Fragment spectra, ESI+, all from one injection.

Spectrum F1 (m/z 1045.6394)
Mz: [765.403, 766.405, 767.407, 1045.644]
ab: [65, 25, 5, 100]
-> Unassigned. Eluted at 9.7 min.

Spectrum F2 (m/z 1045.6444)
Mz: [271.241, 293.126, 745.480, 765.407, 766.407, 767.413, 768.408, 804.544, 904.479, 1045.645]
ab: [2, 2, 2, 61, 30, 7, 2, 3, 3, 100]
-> Not annotated. Eluted at 9.7 min.

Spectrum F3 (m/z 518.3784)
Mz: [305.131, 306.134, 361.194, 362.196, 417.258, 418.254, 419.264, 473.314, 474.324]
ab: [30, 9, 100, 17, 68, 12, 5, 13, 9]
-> Unknown. Eluted at 9.8 min.

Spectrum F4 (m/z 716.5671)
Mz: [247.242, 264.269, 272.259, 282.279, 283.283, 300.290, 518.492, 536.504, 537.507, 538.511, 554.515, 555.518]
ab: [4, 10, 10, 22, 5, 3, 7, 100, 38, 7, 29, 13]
ann: [null, "C18H34N+", "C16H34NO2+", "C18H36NO+", null, null, "C34H64NO2+", "C34H66NO3+", null, null, "C34H68NO4+", null]
-> Ion C40H78NO9+, likely [M+H]+ of C40H77NO9; structure open. Class: Sphingolipids. Eluted at 10.1 min.

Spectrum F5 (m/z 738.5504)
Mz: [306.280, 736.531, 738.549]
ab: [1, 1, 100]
ann: ["C20H36NO+", null, "C40H77NNaO9+ (precursor)"]
-> Lipid HexCer 34:1;O3 (C40H77NO9, [M+Na]+); chains and positions are not fixed. Another ion of the same compound would help confirm this. Eluted at 10.1 min.

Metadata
Source given for the study: food metagenome
Instrument: maXis
Method: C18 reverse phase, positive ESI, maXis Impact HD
Extract: ethanol-water
Material: food
Data set: GFOP - Food - Plate1-26;28
Tags: Food, Global FoodOmics, GFOP, Beverage
